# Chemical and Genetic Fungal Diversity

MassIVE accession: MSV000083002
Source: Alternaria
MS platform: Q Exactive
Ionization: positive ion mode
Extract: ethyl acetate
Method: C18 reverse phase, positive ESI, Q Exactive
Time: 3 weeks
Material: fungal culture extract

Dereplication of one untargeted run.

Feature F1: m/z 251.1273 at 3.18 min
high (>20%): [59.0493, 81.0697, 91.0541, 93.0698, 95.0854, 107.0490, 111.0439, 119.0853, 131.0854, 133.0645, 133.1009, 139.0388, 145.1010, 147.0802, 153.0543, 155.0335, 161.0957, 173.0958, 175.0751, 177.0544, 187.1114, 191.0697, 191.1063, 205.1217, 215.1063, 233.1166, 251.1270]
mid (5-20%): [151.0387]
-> The ion is C14H19O4+.
Fragment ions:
  59.0493 C3H7O+ loss of C11H12O3
  81.0697 C6H9+ loss of C8H10O4
  91.0541 C7H7+ loss of C7H12O4
  93.0698 C7H9+ loss of C7H10O4
  95.0854 C7H11+ loss of C7H8O4
  107.0490 C7H7O+ loss of C7H12O3
  111.0439 C6H7O2+ loss of C8H12O2
  119.0853 C9H11+ loss of C5H8O4
  131.0854 C10H11+ loss of C4H8O4
  133.0645 C9H9O+ loss of C5H10O3
  133.1009 C10H13+ loss of C4H6O4
  139.0388 C7H7O3+ loss of C7H12O
  145.1010 C11H13+ loss of C3H6O4
  147.0802 C10H11O+ loss of C4H8O3
  151.0387 C8H7O3+ loss of C6H12O
  153.0543 C8H9O3+ loss of C6H10O
  155.0335 C7H7O4+ loss of C7H12
  161.0957 C11H13O+ loss of C3H6O3
  173.0958 C12H13O+ loss of C2H6O3
  175.0751 C11H11O2+ loss of C3H8O2
  177.0544 C10H9O3+ loss of C4H10O
  187.1114 C13H15O+ loss of CH2O2 + H2O
  191.0697 C11H11O3+ loss of C3H8O
  191.1063 C12H15O2+ loss of C2H4O2
  205.1217 C13H17O2+ loss of CH2O2
  215.1063 C14H15O2+ loss of 2 H2O
  233.1166 C14H17O3+ loss of H2O
  251.1270 C14H19O4+ (precursor)

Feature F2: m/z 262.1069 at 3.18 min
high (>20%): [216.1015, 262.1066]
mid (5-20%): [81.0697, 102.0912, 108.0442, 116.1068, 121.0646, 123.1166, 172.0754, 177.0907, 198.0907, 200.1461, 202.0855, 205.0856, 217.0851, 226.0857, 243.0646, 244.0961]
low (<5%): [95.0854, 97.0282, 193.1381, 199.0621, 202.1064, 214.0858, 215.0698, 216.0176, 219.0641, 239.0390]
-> C14H16NO4+; most likely C14H15NO4 as [M+H]+. No structure assigned.
Fragment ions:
  81.0697 C6H9+ loss of C8H7NO4
  95.0854 C7H11+ loss of C7H5NO4
  97.0282 C5H5O2+ loss of C9H11NO2
  108.0442 C6H6NO+ loss of C8H10O3
  121.0646 C8H9O+ loss of C6H7NO3
  172.0754 C11H10NO+ loss of C3H6O3
  177.0907 C11H13O2+ loss of C3H3NO2
  198.0907 C13H12NO+ loss of CH2O2 + H2O
  202.0855 C12H12NO2+ loss of C2H4O2
  205.0856 C12H13O3+ loss of C2H3NO
  214.0858 C13H12NO2+ loss of CH4O2
  215.0698 C13H11O3+ loss of CH5NO
  216.1015 C13H14NO2+ loss of CH2O2
  217.0851 C13H13O3+ loss of CH3NO
  219.0641 C12H11O4+ loss of C2H5N
  226.0857 C14H12NO2+ loss of 2 H2O
  244.0961 C14H14NO3+ loss of H2O
  262.1066 C14H16NO4+ (precursor)

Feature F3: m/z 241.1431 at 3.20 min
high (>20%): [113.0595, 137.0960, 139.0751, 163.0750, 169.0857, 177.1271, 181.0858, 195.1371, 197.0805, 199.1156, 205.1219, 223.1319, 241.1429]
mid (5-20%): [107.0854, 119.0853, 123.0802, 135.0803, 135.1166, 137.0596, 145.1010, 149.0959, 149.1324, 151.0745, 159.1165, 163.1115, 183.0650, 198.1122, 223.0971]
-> C13H21O4+; most likely C13H20O4 as [M+H]+. No structure assigned.
Fragment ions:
  107.0854 C8H11+ loss of C5H10O4
  113.0595 C6H9O2+ loss of C7H12O2
  119.0853 C9H11+ loss of C4H10O4
  123.0802 C8H11O+ loss of C5H10O3
  135.0803 C9H11O+ loss of C4H10O3
  135.1166 C10H15+ loss of C3H6O4
  137.0596 C8H9O2+ loss of C5H12O2
  137.0960 C9H13O+ loss of C4H8O3
  139.0751 C8H11O2+ loss of C5H10O2
  145.1010 C11H13+ loss of C2H8O4
  149.0959 C10H13O+ loss of C3H8O3
  149.1324 C11H17+ loss of C2H4O4
  151.0745 C9H11O2+ loss of C4H10O2
  159.1165 C12H15+ loss of CH6O4
  163.0750 C10H11O2+ loss of C3H10O2
  163.1115 C11H15O+ loss of C2H6O3
  169.0857 C9H13O3+ loss of C4H8O
  177.1271 C12H17O+ loss of CH2O2 + H2O
  181.0858 C10H13O3+ loss of C3H8O
  183.0650 C9H11O4+ loss of C4H10
  195.1371 C12H19O2+ loss of CH2O2
  197.0805 C10H13O4+ loss of C3H8
  205.1219 C13H17O2+ loss of 2 H2O
  223.1319 C13H19O3+ loss of H2O
  241.1429 C13H21O4+ (precursor)

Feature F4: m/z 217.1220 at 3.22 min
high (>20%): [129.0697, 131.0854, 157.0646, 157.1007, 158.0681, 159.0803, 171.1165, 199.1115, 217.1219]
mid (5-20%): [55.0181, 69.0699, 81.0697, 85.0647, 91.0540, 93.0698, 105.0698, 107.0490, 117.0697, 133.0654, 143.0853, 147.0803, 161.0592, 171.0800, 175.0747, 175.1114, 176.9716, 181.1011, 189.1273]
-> The ion is C14H17O2+.
Fragment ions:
  55.0181 C3H3O+ loss of C11H14O
  69.0699 C5H9+ loss of C9H8O2
  81.0697 C6H9+ loss of C8H8O2
  85.0647 C5H9O+ loss of C9H8O
  91.0540 C7H7+ loss of C7H10O2
  93.0698 C7H9+ loss of C7H8O2
  105.0698 C8H9+ loss of C6H8O2
  107.0490 C7H7O+ loss of C7H10O
  117.0697 C9H9+ loss of C5H8O2
  129.0697 C10H9+ loss of C4H8O2
  131.0854 C10H11+ loss of C4H6O2
  133.0654 C9H9O+ loss of C5H8O
  143.0853 C11H11+ loss of C3H6O2
  147.0803 C10H11O+ loss of C4H6O
  157.0646 C11H9O+ loss of C3H8O
  157.1007 C12H13+ loss of C2H4O2
  159.0803 C11H11O+ loss of C3H6O
  161.0592 C10H9O2+ loss of C4H8
  171.0800 C12H11O+ loss of C2H6O
  171.1165 C13H15+ loss of CH2O2
  175.0747 C11H11O2+ loss of C3H6
  175.1114 C12H15O+ loss of C2H2O
  181.1011 C14H13+ loss of 2 H2O
  189.1273 C13H17O+ loss of CO
  199.1115 C14H15O+ loss of H2O
  217.1219 C14H17O2+ (precursor)

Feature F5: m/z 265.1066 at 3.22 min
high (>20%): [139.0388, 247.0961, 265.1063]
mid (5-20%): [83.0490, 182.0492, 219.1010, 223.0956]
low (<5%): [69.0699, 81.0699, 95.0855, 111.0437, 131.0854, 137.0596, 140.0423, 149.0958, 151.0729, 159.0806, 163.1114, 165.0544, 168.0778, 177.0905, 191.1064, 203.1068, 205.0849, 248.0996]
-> The ion is C14H17O5+.
Fragment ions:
  83.0490 C5H7O+ loss of C9H10O4
  139.0388 C7H7O3+ loss of C7H10O2
  163.1114 C11H15O+ loss of C3H2O4
  191.1064 C12H15O2+ loss of C2H2O3
  203.1068 C13H15O2+ loss of CH2O3
  219.1010 C13H15O3+ loss of CH2O2
  223.0956 C12H15O4+ loss of C2H2O
  247.0961 C14H15O4+ loss of H2O
  265.1063 C14H17O5+ (precursor)

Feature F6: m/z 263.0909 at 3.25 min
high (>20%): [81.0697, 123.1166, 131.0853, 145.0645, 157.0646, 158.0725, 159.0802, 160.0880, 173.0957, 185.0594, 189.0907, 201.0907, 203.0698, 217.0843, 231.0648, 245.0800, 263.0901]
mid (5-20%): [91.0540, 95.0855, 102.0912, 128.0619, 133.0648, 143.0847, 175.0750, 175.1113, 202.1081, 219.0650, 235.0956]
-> The ion is C14H15O5+.
Ranked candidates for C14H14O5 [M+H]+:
  COc1cc(C)c2c(c1)C1OC(=O)CC1(C)OC2=O 6%
  COC(=O)C12CC(=O)OC1c1cc(OC)ccc1C2 5%
  CC=C1C(=O)OC23C=CC4C(OC)=COC(OC12)C43 (in silico) 5%
  COC(=O)C1=CC2C=C(C)C1C1(CCC(=O)O1)C2=O 3%
  not listed 81%
Fragment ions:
  81.0697 C6H9+ loss of C8H6O5
  91.0540 C7H7+ loss of C7H8O5
  95.0855 C7H11+ loss of C7H4O5
  128.0619 C10H8+•
  131.0853 C10H11+ loss of C4H4O5
  133.0648 C9H9O+ loss of C5H6O4
  143.0847 C11H11+ loss of C3H4O5
  145.0645 C10H9O+ loss of C4H6O4
  157.0646 C11H9O+ loss of C3H6O4
  158.0725 C11H10O+•
  159.0802 C11H11O+ loss of C3H4O4
  160.0880 C11H12O+•
  173.0957 C12H13O+ loss of C2H2O4
  175.0750 C11H11O2+ loss of C3H4O3
  175.1113 C12H15O+ loss of C2O4
  185.0594 C12H9O2+ loss of C2H6O3
  189.0907 C12H13O2+ loss of C2H2O3
  201.0907 C13H13O2+ loss of CH2O3
  203.0698 C12H11O3+ loss of C2H4O2
  219.0650 C12H11O4+ loss of C2H4O
  231.0648 C13H11O4+ loss of CH4O
  235.0956 C13H15O4+ loss of CO
  245.0800 C14H13O4+ loss of H2O
  263.0901 C14H15O5+ (precursor)

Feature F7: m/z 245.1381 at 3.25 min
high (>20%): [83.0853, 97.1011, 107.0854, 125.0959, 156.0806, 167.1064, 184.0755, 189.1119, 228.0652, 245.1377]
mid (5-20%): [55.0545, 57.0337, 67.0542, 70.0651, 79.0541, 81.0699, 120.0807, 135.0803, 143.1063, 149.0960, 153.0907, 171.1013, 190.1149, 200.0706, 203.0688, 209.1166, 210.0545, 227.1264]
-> The ion is C12H21O5+.
Fragment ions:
  55.0545 C4H7+ loss of C8H14O5
  57.0337 C3H5O+ loss of C9H16O4
  67.0542 C5H7+ loss of C7H14O5
  79.0541 C6H7+ loss of C6H14O5
  81.0699 C6H9+ loss of C6H12O5
  83.0853 C6H11+ loss of C6H10O5
  97.1011 C7H13+ loss of C5H8O5
  107.0854 C8H11+ loss of C4H10O5
  125.0959 C8H13O+ loss of C4H8O4
  135.0803 C9H11O+ loss of C3H10O4
  143.1063 C8H15O2+ loss of C4H6O3
  149.0960 C10H13O+ loss of C2H8O4
  153.0907 C9H13O2+ loss of C3H8O3
  167.1064 C10H15O2+ loss of C2H6O3
  171.1013 C9H15O3+ loss of C3H6O2
  189.1119 C9H17O4+ loss of C3H4O
  209.1166 C12H17O3+ loss of 2 H2O
  227.1264 C12H19O4+ loss of H2O
  245.1377 C12H21O5+ (precursor)

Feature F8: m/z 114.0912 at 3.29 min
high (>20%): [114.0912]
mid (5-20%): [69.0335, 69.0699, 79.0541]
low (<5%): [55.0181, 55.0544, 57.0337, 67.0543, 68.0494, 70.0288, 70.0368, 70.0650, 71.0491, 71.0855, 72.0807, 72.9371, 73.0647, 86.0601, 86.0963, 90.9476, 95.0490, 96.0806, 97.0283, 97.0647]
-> The ion is C6H12NO+.
Fragment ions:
  55.0544 C4H7+ loss of C2H5NO
  57.0337 C3H5O+ loss of C3H7N
  67.0543 C5H7+ loss of CH5NO
  68.0494 C4H6N+ loss of C2H6O
  69.0335 C4H5O+ loss of C2H7N
  69.0699 C5H9+ loss of CH3NO
  70.0288 C3H4NO+ loss of C3H8
  70.0650 C4H8N+ loss of C2H4O
  71.0491 C4H7O+ loss of C2H5N
  72.0807 C4H10N+ loss of C2H2O
  73.0647 C4H9O+ loss of C2H3N
  79.0541 C6H7+ loss of H2O + NH3
  86.0601 C4H8NO+ loss of C2H4
  96.0806 C6H10N+ loss of H2O
  97.0647 C6H9O+ loss of NH3
  114.0912 C6H12NO+ (precursor)

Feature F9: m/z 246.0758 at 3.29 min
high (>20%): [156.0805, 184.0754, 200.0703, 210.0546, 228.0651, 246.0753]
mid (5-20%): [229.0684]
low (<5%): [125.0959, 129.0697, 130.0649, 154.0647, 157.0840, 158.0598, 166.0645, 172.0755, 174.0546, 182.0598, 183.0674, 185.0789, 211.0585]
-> Best formula C13H11NO4 as [M+H]+; not identified further.
Fragment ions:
  129.0697 C10H9+ loss of C3H3NO4
  130.0649 C9H8N+ loss of C4H4O4
  154.0647 C11H8N+ loss of C2H4O4
  156.0805 C11H10N+ loss of C2H2O4
  184.0754 C12H10NO+ loss of CH2O3
  200.0703 C12H10NO2+ loss of CH2O2
  210.0546 C13H8NO2+ loss of 2 H2O
  228.0651 C13H10NO3+ loss of H2O
  246.0753 C13H12NO4+ (precursor)

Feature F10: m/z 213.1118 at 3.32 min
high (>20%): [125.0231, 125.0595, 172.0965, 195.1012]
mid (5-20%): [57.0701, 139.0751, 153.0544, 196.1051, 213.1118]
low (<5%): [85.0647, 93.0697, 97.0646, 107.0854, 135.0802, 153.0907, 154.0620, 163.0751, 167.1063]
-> C11H17O4+; most likely C11H16O4 as [M+H]+. No structure assigned.
Fragment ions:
  57.0701 C4H9+ loss of C7H8O4
  125.0231 C6H5O3+ loss of C5H12O
  125.0595 C7H9O2+ loss of C4H8O2
  135.0802 C9H11O+ loss of C2H6O3
  139.0751 C8H11O2+ loss of C3H6O2
  153.0544 C8H9O3+ loss of C3H8O
  195.1012 C11H15O3+ loss of H2O
  213.1118 C11H17O4+ (precursor)

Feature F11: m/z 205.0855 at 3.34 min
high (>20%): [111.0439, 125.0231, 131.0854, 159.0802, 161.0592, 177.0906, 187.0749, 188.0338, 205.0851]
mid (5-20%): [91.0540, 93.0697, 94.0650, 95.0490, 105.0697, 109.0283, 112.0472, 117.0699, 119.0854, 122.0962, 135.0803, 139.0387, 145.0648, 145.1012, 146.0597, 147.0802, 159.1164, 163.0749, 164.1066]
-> The ion is C12H13O3+. May be an in-source fragment.
Fragment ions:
  91.0540 C7H7+ loss of C5H6O3
  93.0697 C7H9+ loss of C5H4O3
  95.0490 C6H7O+ loss of C6H6O2
  105.0697 C8H9+ loss of C4H4O3
  109.0283 C6H5O2+ loss of C6H8O
  111.0439 C6H7O2+ loss of C6H6O
  117.0699 C9H9+ loss of C3H4O3
  119.0854 C9H11+ loss of C3H2O3
  125.0231 C6H5O3+ loss of C6H8
  131.0854 C10H11+ loss of C2H2O3
  135.0803 C9H11O+ loss of C3H2O2
  139.0387 C7H7O3+ loss of C5H6
  145.0648 C10H9O+ loss of C2H4O2
  147.0802 C10H11O+ loss of C2H2O2
  159.0802 C11H11O+ loss of CH2O2
  161.0592 C10H9O2+ loss of C2H4O
  163.0749 C10H11O2+ loss of C2H2O
  177.0906 C11H13O2+ loss of CO
  187.0749 C12H11O2+ loss of H2O
  205.0851 C12H13O3+ (precursor)

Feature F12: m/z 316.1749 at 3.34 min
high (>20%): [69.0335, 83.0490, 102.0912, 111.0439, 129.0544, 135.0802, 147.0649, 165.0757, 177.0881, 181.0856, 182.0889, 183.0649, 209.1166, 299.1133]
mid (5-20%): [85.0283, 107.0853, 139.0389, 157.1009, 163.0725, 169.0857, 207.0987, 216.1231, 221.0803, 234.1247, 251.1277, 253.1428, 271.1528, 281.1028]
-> The ion is C15H26NO6+.
Fragment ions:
  69.0335 C4H5O+
  83.0490 C5H7O+
  85.0283 C4H5O2+
  107.0853 C8H11+
  111.0439 C6H7O2+
  129.0544 C6H9O3+ loss of C9H17NO3
  135.0802 C9H11O+ loss of C6H15NO5
  139.0389 C7H7O3+ loss of C8H19NO3
  147.0649 C6H11O4+ loss of C9H15NO2
  157.1009 C12H13+ loss of C3H13NO6
  165.0757 C6H13O5+ loss of C9H13NO
  169.0857 C9H13O3+ loss of C6H13NO3
  181.0856 C10H13O3+ loss of C5H13NO3
  183.0649 C9H11O4+ loss of C6H15NO2
  209.1166 C12H17O3+ loss of C3H9NO3
  216.1231 C10H18NO4+ loss of C5H8O2
  221.0803 C12H13O4+ loss of C3H13NO2
  234.1247 C14H18O3+•
  251.1277 C14H19O4+ loss of CH7NO2
  253.1428 C14H21O4+ loss of CH5NO2
  271.1528 C14H23O5+ loss of CH3NO

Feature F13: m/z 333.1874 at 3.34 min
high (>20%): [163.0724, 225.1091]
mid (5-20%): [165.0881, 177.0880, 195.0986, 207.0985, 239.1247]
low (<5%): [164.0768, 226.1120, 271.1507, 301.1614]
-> C12H25N6O5+; most likely C12H24N6O5 as [M+H]+. No structure assigned.
Ranked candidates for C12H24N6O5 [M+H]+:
  COCN(COC)c1nc(NCO)nc(N(COC)COC)n1 47%
  COCNc1nc(N(CO)COC)nc(N(COC)COC)n1 30%
  not listed 23%
Fragment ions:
  163.0724 C6H7N6+ loss of C6H18O5
  165.0881 C6H9N6+ loss of C6H16O5
  177.0880 C7H9N6+ loss of C5H16O5
  239.1247 C9H15N6O2+ loss of C3H10O3

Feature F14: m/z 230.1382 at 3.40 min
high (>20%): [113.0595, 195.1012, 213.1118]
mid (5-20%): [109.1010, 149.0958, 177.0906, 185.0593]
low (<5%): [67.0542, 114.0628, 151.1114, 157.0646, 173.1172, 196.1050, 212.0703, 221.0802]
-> The ion is C11H20NO4+.
Fragment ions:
  67.0542 C5H7+ loss of C6H13NO4
  109.1010 C8H13+ loss of C3H7NO4
  113.0595 C6H9O2+ loss of C5H11NO2
  149.0958 C10H13O+ loss of CH7NO3
  177.0906 C11H13O2+ loss of 2 H2O + NH3
  195.1012 C11H15O3+ loss of H2O + NH3
  213.1118 C11H17O4+ loss of NH3

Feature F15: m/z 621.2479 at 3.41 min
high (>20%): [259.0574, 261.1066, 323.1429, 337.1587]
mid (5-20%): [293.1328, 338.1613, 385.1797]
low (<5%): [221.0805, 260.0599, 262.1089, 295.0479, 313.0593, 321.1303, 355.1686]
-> Not annotated.

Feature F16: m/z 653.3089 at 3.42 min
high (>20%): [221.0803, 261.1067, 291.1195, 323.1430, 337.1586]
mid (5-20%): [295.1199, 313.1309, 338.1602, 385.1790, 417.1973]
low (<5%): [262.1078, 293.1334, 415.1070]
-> Unassigned.

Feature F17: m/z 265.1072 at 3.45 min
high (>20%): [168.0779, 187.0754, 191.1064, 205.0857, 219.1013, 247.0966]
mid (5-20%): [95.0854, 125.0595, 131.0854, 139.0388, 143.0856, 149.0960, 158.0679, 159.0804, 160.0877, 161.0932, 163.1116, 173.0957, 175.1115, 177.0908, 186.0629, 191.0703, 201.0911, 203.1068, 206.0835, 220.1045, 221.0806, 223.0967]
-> Unknown.

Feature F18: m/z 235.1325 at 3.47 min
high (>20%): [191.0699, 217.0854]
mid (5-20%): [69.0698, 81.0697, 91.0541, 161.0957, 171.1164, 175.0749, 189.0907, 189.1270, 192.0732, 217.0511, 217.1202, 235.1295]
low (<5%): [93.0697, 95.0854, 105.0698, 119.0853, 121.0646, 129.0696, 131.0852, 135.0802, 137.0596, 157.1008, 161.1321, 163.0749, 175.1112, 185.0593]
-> The ion is C14H19O3+.
Fragment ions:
  69.0698 C5H9+ loss of C9H10O3
  81.0697 C6H9+ loss of C8H10O3
  91.0541 C7H7+ loss of C7H12O3
  93.0697 C7H9+ loss of C7H10O3
  95.0854 C7H11+ loss of C7H8O3
  121.0646 C8H9O+ loss of C6H10O2
  161.0957 C11H13O+ loss of C3H6O2
  171.1164 C13H15+ loss of CH2O2 + H2O
  175.0749 C11H11O2+ loss of C3H8O
  189.0907 C12H13O2+ loss of C2H6O
  189.1270 C13H17O+ loss of CH2O2
  191.0699 C11H11O3+ loss of C3H8

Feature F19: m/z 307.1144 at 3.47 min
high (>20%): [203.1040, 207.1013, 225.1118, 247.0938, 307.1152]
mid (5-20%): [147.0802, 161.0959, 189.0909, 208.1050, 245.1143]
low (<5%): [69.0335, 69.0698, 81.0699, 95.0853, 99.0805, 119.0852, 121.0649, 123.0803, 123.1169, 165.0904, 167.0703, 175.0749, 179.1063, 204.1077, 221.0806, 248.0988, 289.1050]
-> C14H20NaO6+; most likely C14H20O6 as [M+Na]+. No structure assigned.
Fragment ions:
  147.0802 C10H11O+ loss of C4H9NaO5
  161.0959 C11H13O+ loss of C3H7NaO5
  175.0749 C11H11O2+ loss of C3H9NaO4
  189.0909 C12H13O2+ loss of C2H7NaO4
  203.1040 C11H16NaO2+ loss of C3H4O4
  207.1013 C12H15O3+ loss of C2H5NaO3
  221.0806 C12H13O4+ loss of C2H7NaO2
  225.1118 C12H17O4+ loss of C2H3NaO2
  245.1143 C13H18NaO3+ loss of CH2O3
  247.0938 C12H16NaO4+ loss of C2H4O2
  289.1050 C14H18NaO5+ loss of H2O
  307.1152 C14H20NaO6+ (precursor)

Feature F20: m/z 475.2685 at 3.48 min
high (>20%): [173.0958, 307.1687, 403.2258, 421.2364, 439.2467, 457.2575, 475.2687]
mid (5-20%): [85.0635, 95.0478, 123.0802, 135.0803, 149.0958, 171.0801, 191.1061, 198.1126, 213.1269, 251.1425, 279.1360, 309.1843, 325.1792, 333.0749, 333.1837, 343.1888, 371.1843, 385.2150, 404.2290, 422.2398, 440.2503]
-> The ion is C27H39O7+.
Fragment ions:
  123.0802 C8H11O+
  135.0803 C9H11O+
  149.0958 C10H13O+
  171.0801 C12H11O+
  173.0958 C12H13O+
  191.1061 C12H15O2+
  213.1269 C15H17O+
  251.1425 C18H19O+
  309.1843 C21H25O2+ loss of C6H14O5
  325.1792 C21H25O3+ loss of C6H14O4
  343.1888 C21H27O4+ loss of C6H12O3
  371.1843 C22H27O5+ loss of C5H12O2
  385.2150 C27H29O2+ loss of H10O5
  403.2258 C27H31O3+ loss of H8O4
  421.2364 C27H33O4+ loss of 3 H2O
  439.2467 C27H35O5+ loss of 2 H2O
  457.2575 C27H37O6+ loss of H2O
  475.2687 C27H39O7+ (precursor)

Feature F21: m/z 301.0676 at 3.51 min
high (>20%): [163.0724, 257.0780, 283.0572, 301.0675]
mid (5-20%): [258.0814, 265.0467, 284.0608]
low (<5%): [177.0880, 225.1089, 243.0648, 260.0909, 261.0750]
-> C14H14NaO6+; most likely C14H14O6 as [M+Na]+. No structure assigned.
Ranked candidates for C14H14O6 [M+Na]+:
  Alternarienonic acid, COc1cc(O)c(C(=O)O)c(C2=C(C)CC(O)C2=O)c1 12%
  COc1cc(O)c2c(c1)C(C(=O)O)=C(C)CC(O)C2=O 3%
  not listed 85%
Fragment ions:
  243.0648 C14H11O4+ loss of H3NaO2
  257.0780 C13H14NaO4+ loss of CO2
  283.0572 C14H12NaO5+ loss of H2O
  301.0675 C14H14NaO6+ (precursor)

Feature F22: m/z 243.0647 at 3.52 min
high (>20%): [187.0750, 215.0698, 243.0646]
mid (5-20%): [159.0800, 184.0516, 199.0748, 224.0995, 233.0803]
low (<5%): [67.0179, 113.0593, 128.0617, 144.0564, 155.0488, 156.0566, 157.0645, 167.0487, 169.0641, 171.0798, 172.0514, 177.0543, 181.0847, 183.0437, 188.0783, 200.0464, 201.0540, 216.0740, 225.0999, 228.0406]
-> The ion is C14H11O4+.
Fragment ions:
  155.0488 C11H7O+ loss of C3H4O3
  159.0800 C11H11O+ loss of C3O3
  167.0487 C12H7O+ loss of C2H4O3
  171.0798 C12H11O+ loss of C2O3
  177.0543 C10H9O3+ loss of C4H2O
  183.0437 C12H7O2+ loss of C2H4O2
  184.0516 C12H8O2+•
  187.0750 C12H11O2+ loss of C2O2
  199.0748 C13H11O2+ loss of CO2
  215.0698 C13H11O3+ loss of CO
  243.0646 C14H11O4+ (precursor)
